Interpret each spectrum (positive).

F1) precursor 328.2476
55.055|23 C4H7+, 67.055|51 C5H7+, 69.070|54 C5H9+, 73.029|44 C3H5O2+, 79.054|29 C6H7+, 81.070|79 C6H9+, 83.086|24 C6H11+, 89.060|100,
91.054|36 C7H7+, 93.070|48 C7H9+, 95.085|52 C7H11+, 97.065|23 C6H9O+, 105.070|41 C8H9+, 107.086|42 C8H11+, 109.101|30 C8H13+, 119.086|44 C9H11+,
121.101|35 C9H13+, 131.086|21 C10H11+, 133.086|58, 133.101|41 C10H13+, 135.117|35 C10H15+, 145.101|21 C11H13+, 147.117|31 C11H15+, 159.117|24 C12H15+,
167.089|43, 181.122|17 C11H17O2+, 275.200|47 C18H27O2+ loss of 2 H2O + NH3, 283.175|32
ID: Likely formula C18H30O4 ([M+NH4]+, ion C18H34NO4+). Estimated probability 0.98. It comes off at 3.7 min.

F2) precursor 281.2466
55.055|39 C4H7+, 57.070|46 C4H9+, 67.055|36 C5H7+, 69.070|100 C5H9+, 71.086|38 C5H11+, 81.070|78 C6H9+, 83.086|75 C6H11+, 85.101|19 C6H13+,
87.044|31 C4H7O2+, 91.054|17 C7H7+, 93.070|22 C7H9+, 95.086|71 C7H11+, 97.101|81 C7H13+, 105.070|18 C8H9+, 107.085|23 C8H11+, 109.101|45 C8H13+,
111.117|29 C8H15+, 119.086|27 C9H11+, 121.101|22 C9H13+, 123.117|29 C9H15+, 133.065|37, 133.101|35 C10H13+, 135.117|21 C10H15+, 147.117|33 C11H15+,
151.112|23 C10H15O+, 161.132|23, 245.225|24 C18H29+ loss of 2 H2O, 263.237|25 C18H31O+ loss of H2O
ID: Composition C18H33O2+; not identified further. Likely class: Fatty Acyls. Estimated probability 1.00. It comes off at 4.0 min.

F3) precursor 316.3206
55.055|1, 57.070|5 C4H9+, 67.054|2 C5H7+, 69.070|2 C5H9+, 70.065|4, 71.086|4 C5H11+, 80.948|1, 81.070|3 C6H9+,
83.086|2 C6H11+, 85.101|2 C6H13+, 88.076|12, 91.054|1, 93.070|1, 95.086|2 C7H11+, 97.101|1, 106.086|25,
107.085|1, 109.101|2 C8H13+, 115.058|1, 119.085|1, 129.884|1, 149.060|3, 150.063|3, 155.106|1,
159.117|1, 264.737|1, 298.308|1, 316.321|100 precursor
ID: Composition C19H42NO2+; not identified further. Likely class: Fatty Acyls. Estimated probability 1.00. It comes off at 4.1 min.

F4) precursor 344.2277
55.055|5 C4H7+, 67.055|10 C5H7+, 71.086|5 C5H11+, 81.070|10 C6H9+, 83.086|6 C6H11+, 87.044|5 C4H7O2+, 89.060|100 C4H9O2+, 93.070|6 C7H9+,
95.086|11 C7H11+, 97.101|4 C7H13+, 99.080|4, 105.070|3, 109.101|15 C8H13+, 121.101|5 C9H13+, 132.045|21, 133.086|74 C6H13O3+,
135.117|4, 137.060|3, 147.117|4 C11H15+, 163.112|5 C11H15O+, 173.117|14 C9H17O3+, 177.112|17 C8H17O4+, 193.123|13, 275.201|3,
291.233|5, 293.210|9, 327.201|40 C14H31O8+ loss of NH3, 344.224|3 precursor
ID: Composition C14H34NO8+; not identified further. Likely class: Organooxygen compounds. Estimated probability 1.00. It comes off at 3.8 min.

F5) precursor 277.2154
55.055|9 C4H7+, 67.055|22 C5H7+, 69.070|12 C5H9+, 71.086|11 C5H11+, 79.054|21 C6H7+, 81.070|27 C6H9+, 83.086|10 C6H11+, 91.054|8 C7H7+,
93.070|44 C7H9+, 95.085|25 C7H11+, 99.080|8 C6H11O+, 105.070|13 C8H9+, 107.086|32 C8H11+, 109.101|13 C8H13+, 119.085|13 C9H11+, 121.101|24 C9H13+,
131.086|8 C10H11+, 133.101|11 C10H13+, 135.117|32 C10H15+, 147.117|18 C11H15+, 149.132|20 C11H17+, 151.112|11 C10H15O+, 161.132|13 C12H17+, 163.112|11 C11H15O+,
163.148|10 C12H19+, 171.117|7, 259.206|14 C18H27O+ loss of H2O, 277.216|100 precursor
ID: Composition C18H29O2+; not identified further. Estimated probability 1.00. It comes off at 3.9 min.

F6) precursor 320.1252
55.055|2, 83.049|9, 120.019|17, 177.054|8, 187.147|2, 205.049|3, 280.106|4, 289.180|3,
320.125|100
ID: Not annotated. It comes off at 3.6 min.

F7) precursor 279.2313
55.055|9 C4H7+, 57.070|14 C4H9+, 67.055|61 C5H7+, 69.070|22 C5H9+, 71.086|31 C5H11+, 79.054|18 C6H7+, 80.948|22, 81.070|100 C6H9+,
83.086|8 C6H11+, 85.101|14 C6H13+, 93.070|22 C7H9+, 95.086|96 C7H11+, 99.080|27 C6H11O+, 105.070|8 C8H9+, 107.085|26 C8H11+, 109.101|55 C8H13+,
113.096|14 C7H13O+, 119.086|8 C9H11+, 121.101|25 C9H13+, 123.117|25 C9H15+, 133.101|13 C10H13+, 135.117|17 C10H15+, 137.133|17 C10H17+, 147.117|15 C11H15+,
149.024|28, 149.132|8 C11H17+, 261.221|14 C18H29O+ loss of H2O, 279.231|79 precursor
ID: Composition C18H31O2+; not identified further. Likely class: Fatty Acyls. Estimated probability 1.00. It comes off at 3.6 min.

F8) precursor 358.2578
67.055|40 C5H7+, 69.070|62 C5H9+, 71.049|31 C4H7O+, 79.054|42 C6H7+, 81.034|43 C5H5O+, 81.070|76 C6H9+, 83.086|21 C6H11+, 91.054|23 C7H7+,
93.070|41 C7H9+, 95.049|31 C6H7O+, 95.085|38 C7H11+, 97.065|100 C6H9O+, 105.070|28 C8H9+, 107.085|33 C8H11+, 109.065|50 C7H9O+, 115.075|77 C6H11O2+,
119.085|30 C9H11+, 121.101|40 C9H13+, 123.080|22 C8H11O+, 131.086|30 C10H11+, 133.101|26 C10H13+, 145.101|22 C11H13+, 147.117|23 C11H15+, 149.096|24 C10H13O+,
157.101|21 C12H13+, 159.117|28 C12H15+, 175.112|20 C12H15O+, 193.122|56 C12H17O2+
ID: Likely formula C19H32O5 ([M+NH4]+, ion C19H36NO5+). Estimated probability 0.97. It comes off at 3.9 min.

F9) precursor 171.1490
55.055|11 C4H7+, 69.070|8 C5H9+, 72.045|61 C3H6NO+ loss of C6H13N, 72.081|2, 73.890|2, 83.086|13 C6H11+ loss of C3H8N2O, 88.039|2, 88.051|2,
88.953|57, 89.071|84 C3H9N2O+ loss of C6H10, 89.940|2, 97.101|3, 100.112|38 C6H14N+ loss of C3H5NO, 106.963|16, 107.951|4, 111.080|3,
112.076|4 C6H10NO+ loss of C3H9N, 113.107|9 C6H13N2+ loss of C3H6O, 124.974|9, 125.961|10, 130.061|24, 130.966|15, 142.147|32, 147.990|2,
148.018|2, 148.977|37, 171.149|100 precursor
ID: Likely formula C9H18N2O ([M+H]+, ion C9H19N2O+). Estimated probability 0.90. It comes off at 3.6 min.
Ranked candidates for C9H18N2O [M+H]+: 3-Cyclohexyl-1,1-dimethylurea, CN(C)C(=O)NC1CCCCC1: 0.33; 1-Cyclohexyl-3-ethylurea, CCNC(=O)NC1CCCCC1: 0.04; none of these: 0.63

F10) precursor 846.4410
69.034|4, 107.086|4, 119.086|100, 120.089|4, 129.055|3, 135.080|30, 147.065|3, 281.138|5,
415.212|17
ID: Not annotated. It comes off at 3.9 min.

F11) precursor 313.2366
67.055|9 C5H7+, 69.070|8 C5H9+, 71.086|12 C5H11+, 73.029|5, 79.055|4 C6H7+, 81.070|12 C6H9+, 89.060|4, 91.054|4 C7H7+,
93.070|9 C7H9+, 95.049|4 C6H7O+, 95.086|13 C7H11+, 97.101|4 C7H13+, 99.080|10 C6H11O+, 107.085|7 C8H11+, 109.101|9 C8H13+, 119.086|4 C9H11+,
121.101|7 C9H13+, 133.101|5 C10H13+, 135.117|4 C10H15+, 137.096|5 C9H13O+, 151.112|12 C10H15O+, 161.133|4 C12H17+, 179.143|5 C12H19O+, 277.216|56 C18H29O2+ loss of 2 H2O,
278.219|4, 294.214|11, 295.226|100 C18H31O3+ loss of H2O, 296.229|8
ID: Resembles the [M+H-H2O]+ spectrum of FA 18:2;O3 (m/z 311.2217); the precursor differs by +H2. Ion formula C18H33O4+. The link is tentative. It comes off at 4.1 min.

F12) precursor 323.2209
57.034|12 C3H5O+, 67.055|17 C5H7+, 69.070|9 C5H9+, 79.054|20 C6H7+, 81.034|12 C5H5O+, 81.070|80 C6H9+, 93.070|32 C7H9+, 95.049|10 C6H7O+,
95.086|20 C7H11+, 105.070|13 C8H9+, 107.049|9 C7H7O+, 107.086|14 C8H11+, 109.065|100 C7H9O+, 119.086|10 C9H11+, 121.101|13 C9H13+, 123.081|11 C8H11O+,
131.085|15 C10H11+, 133.102|10 C10H13+, 135.080|18 C9H11O+, 135.117|19 C10H15+, 145.101|9 C11H13+, 149.096|12 C10H13O+, 159.117|18 C12H15+, 177.128|13 C12H17O+,
217.159|13 C15H21O+, 273.185|25 C18H25O2+ loss of CH6O2, 305.210|37 C19H29O3+ loss of H2O, 323.220|55 precursor
ID: Composition C19H31O4+; not identified further. Estimated probability 0.99. It comes off at 3.7 min.

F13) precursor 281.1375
55.055|7 C4H7+, 57.034|15 C3H5O+, 61.029|10 C2H5O2+, 67.055|10 C5H7+, 69.034|40 C4H5O+, 69.070|8 C5H9+, 71.049|16 C4H7O+, 73.029|10 C3H5O2+,
79.054|9 C6H7+, 81.034|8 C5H5O+, 81.070|12 C6H9+, 83.049|10 C5H7O+, 83.086|8 C6H11+, 85.029|12 C4H5O2+, 87.044|16 C4H7O2+, 91.039|9 C3H7O3+,
91.054|8 C7H7+, 93.070|7 C7H9+, 95.086|13 C7H11+, 107.086|50 C8H11+, 111.044|14 C6H7O2+, 119.085|13 C9H11+, 121.101|7 C9H13+, 129.054|7 C6H9O3+,
133.101|6 C10H13+, 135.080|100 C9H11O+, 147.065|6 C6H11O4+, 249.184|7
ID: Composition C15H21O5+; not identified further. Estimated probability 1.00. It comes off at 3.9 min.
Ranked candidates for C15H22O6 [M+H-H2O]+: Cc1ccc(C2OC(CO)C(O)C(C(O)CO)O2)cc1C: 0.27; Cc1ccc(C2OCC(O)C(C(O)C(O)CO)O2)cc1C: 0.09; Cc1ccc(C2OCC(O)C(C(O)C(O)CO)O2)c(C)c1: 0.07; none of these: 0.57

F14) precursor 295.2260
55.055|18 C4H7+, 57.070|17 C4H9+, 67.055|42 C5H7+, 69.070|27 C5H9+, 71.086|38 C5H11+, 73.029|18 C3H5O2+, 79.054|19 C6H7+, 81.070|50 C6H9+,
83.086|29 C6H11+, 91.054|20 C7H7+, 93.070|41 C7H9+, 95.086|37 C7H11+, 97.101|21 C7H13+, 99.080|36 C6H11O+, 107.085|41 C8H11+, 109.101|36 C8H13+,
119.086|24 C9H11+, 121.101|30 C9H13+, 125.096|19 C8H13O+, 133.101|21 C10H13+, 135.117|31 C10H15+, 145.101|32 C11H13+, 151.112|23 C10H15O+, 159.117|17 C12H15+,
161.132|21 C12H17+, 259.206|26 C18H27O+ loss of 2 H2O, 277.216|100 C18H29O2+ loss of H2O, 295.226|32 precursor
ID: Composition C18H31O3+; not identified further. Estimated probability 1.00. It comes off at 3.5 min.

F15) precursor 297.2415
55.055|11 C4H7+, 67.055|34 C5H7+, 69.070|22 C5H9+, 71.086|73 C5H11+, 79.054|13 C6H7+, 81.070|60 C6H9+, 83.086|14 C6H11+, 93.070|26 C7H9+,
95.085|49 C7H11+, 97.065|9 C6H9O+, 97.101|16 C7H13+, 99.080|69 C6H11O+, 107.086|17 C8H11+, 109.101|26 C8H13+, 121.101|35 C9H13+, 123.117|18 C9H15+,
131.086|9 C10H11+, 135.117|14 C10H15+, 137.133|10 C10H17+, 139.112|15 C9H15O+, 147.117|42 C11H15+, 163.148|9 C12H19+, 165.127|17 C11H17O+, 243.210|16 C18H27+ loss of 3 H2O,
261.221|35 C18H29O+ loss of 2 H2O, 279.196|16, 279.231|100 C18H31O2+ loss of H2O, 297.242|12 precursor
ID: Composition C18H33O3+; not identified further. Estimated probability 1.00. It comes off at 3.9 min.

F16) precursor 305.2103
58.066|20, 67.055|19 C5H7+, 69.070|22 C5H9+, 81.070|49 C6H9+, 91.054|100 C7H7+, 93.070|28 C7H9+, 95.049|22 C6H7O+, 95.086|68 C7H11+,
107.085|24 C8H11+, 109.064|18 C7H9O+, 109.101|15 C8H13+, 111.080|16 C7H11O+, 119.085|22 C9H11+, 121.101|23 C9H13+, 131.086|26 C10H11+, 133.101|22 C10H13+,
135.080|21 C9H11O+, 135.117|23 C10H15+, 145.101|24 C11H13+, 147.118|18 C11H15+, 149.133|16 C11H17+, 153.127|68 C10H17O+, 159.117|13 C12H15+, 161.096|22 C11H13O+,
189.165|27 C14H21+, 212.238|17, 273.186|87 C18H25O2+ loss of CH4O, 305.211|64 precursor
ID: Composition C19H29O3+; not identified further. Estimated probability 1.00. It comes off at 3.8 min.

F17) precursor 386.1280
59.061|3 C2H7N2+, 69.070|2 C5H9+, 73.029|3 C3H5O2+, 79.054|2 C6H7+, 81.070|2 C6H9+, 87.044|11 C4H7O2+, 88.076|2 C4H10NO+, 89.060|3,
95.086|4 C7H11+, 106.065|3 C7H8N+, 108.044|3 C6H6NO+, 133.086|2, 156.011|3 C6H6NO2S+, 159.180|3, 167.071|3 C9H11O3+, 172.943|15,
190.953|10, 229.108|35 C12H13N4O+, 230.116|26 C12H14N4O+•, 231.124|22 C12H15N4O+, 286.892|2, 291.791|2, 320.151|2 C18H18N5O+ loss of H2O2S, 386.128|100 precursor
ID: Likely formula C18H19N5O3S ([M+H]+, ion C18H20N5O3S+). Likely class: Benzene and substituted derivatives. Estimated probability 0.91. It comes off at 3.6 min.

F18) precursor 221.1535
57.070|2, 81.070|4 C6H9+, 87.044|6 C4H7O2+, 90.977|22, 91.054|12 C7H7+, 95.086|4, 98.022|3, 105.070|3,
107.085|3, 109.101|3, 119.086|16 C9H11+, 120.089|3, 121.101|14 C9H13+, 133.101|52 C10H13+ loss of C4H8O2, 137.096|3, 147.117|4 C11H15+ loss of C3H6O2,
155.090|4, 165.091|6 C10H13O2+ loss of C4H8, 175.148|100 C13H19+ loss of CH2O2, 177.163|4, 179.106|5 C11H15O2+ loss of C3H6, 193.159|4 C13H21O+ loss of CO, 211.951|3, 221.154|22 precursor
ID: Composition C14H21O2+; not identified further. Estimated probability 1.00. It comes off at 4.0 min.

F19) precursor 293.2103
55.055|27 C4H7+, 67.054|44 C5H7+, 69.070|29 C5H9+, 79.054|28 C6H7+, 81.070|52 C6H9+, 83.086|33 C6H11+, 91.054|21 C7H7+, 93.070|39 C7H9+,
95.049|79 C6H7O+, 95.085|40 C7H11+, 105.070|31 C8H9+, 107.085|48 C8H11+, 109.101|30 C8H13+, 119.086|32 C9H11+, 121.101|36 C9H13+, 125.096|18 C8H13O+,
131.085|18 C10H11+, 133.101|42 C10H13+, 137.096|21 C9H13O+, 145.101|20 C11H13+, 147.117|19 C11H15+, 149.096|29 C10H13O+, 151.112|85 C10H15O+, 163.112|42 C11H15O+,
223.133|36 C13H19O3+ loss of C5H10, 257.190|17 C18H25O+ loss of 2 H2O, 275.200|94 C18H27O2+ loss of H2O, 293.210|100 precursor
ID: Composition C18H29O3+; not identified further. Estimated probability 1.00. It comes off at 3.8 min.

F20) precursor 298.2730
55.055|9 C4H7+, 67.055|30 C5H7+, 69.034|60 C4H5O+, 69.070|13 C5H9+, 71.086|11 C5H11+, 79.054|9 C6H7+, 81.070|31 C6H9+, 83.049|21 C5H7O+,
85.029|14 C4H5O2+, 85.101|15 C6H13+, 87.044|44 C4H7O2+, 91.054|11 C7H7+, 93.070|14 C7H9+, 95.086|38 C7H11+, 99.080|10 C6H11O+, 107.085|53 C8H11+,
109.101|18 C8H13+, 111.044|15 C6H7O2+, 113.096|11 C7H13O+, 119.085|13 C9H11+, 121.101|12 C9H13+, 129.055|23, 135.080|70 C9H11O+, 135.117|9 C10H15+,
147.065|11, 279.231|20, 280.234|9, 280.263|100 C18H34NO+ loss of H2O
ID: Composition C18H36NO2+; not identified further. Estimated probability 1.00. It comes off at 3.8 min.

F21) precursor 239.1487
67.055|6 C5H7+, 73.029|19 C3H5O2+, 79.054|11 C6H7+, 81.070|6 C6H9+, 83.049|2, 87.044|4 C4H7O2+, 89.060|100 C4H9O2+, 90.063|2,
91.054|5 C7H7+, 93.070|16 C7H9+, 105.070|5 C8H9+, 107.070|4 C4H11O3+, 119.086|5 C9H11+, 133.086|41 C6H13O3+, 145.101|2, 147.117|11,
151.096|4 C6H15O4+ loss of C4H8O2, 161.133|5, 171.116|8, 177.113|3, 189.127|2, 195.123|13 C8H19O5+ loss of C2H4O, 239.149|7 precursor
ID: Composition C10H23O6+; not identified further. Likely class: Organooxygen compounds. Possibly formed in the source. Estimated probability 1.00. It comes off at 4.1 min.

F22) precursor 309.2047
55.055|3, 57.034|11 C3H5O+, 67.055|9 C5H7+, 71.086|3, 79.055|4, 81.070|7 C6H9+, 85.065|20 C5H9O+, 91.054|3,
93.070|6 C7H9+, 95.049|20 C6H7O+, 95.086|5 C7H11+, 105.070|3, 107.086|5 C8H11+, 109.065|7 C7H9O+, 109.101|3, 113.060|100 C6H9O2+,
114.064|4, 121.101|3, 123.081|3, 131.086|4 C10H11+, 135.080|6 C9H11O+, 145.102|3, 217.159|4 C15H21O+ loss of C3H8O3, 273.185|6 C18H25O2+ loss of 2 H2O,
291.195|12 C18H27O3+ loss of H2O, 309.204|19 precursor
ID: Composition C18H29O4+; not identified further. Estimated probability 0.97. It comes off at 3.5 min.

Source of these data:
Source given for the study: environmental samples
Acquired on: Q Exactive
Preparation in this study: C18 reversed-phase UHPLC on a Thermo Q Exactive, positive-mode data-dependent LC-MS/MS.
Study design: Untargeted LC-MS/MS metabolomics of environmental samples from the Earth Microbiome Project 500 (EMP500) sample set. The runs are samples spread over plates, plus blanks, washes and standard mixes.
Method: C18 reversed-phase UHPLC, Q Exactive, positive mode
Data set: EMP 500 Metabolomics
Repository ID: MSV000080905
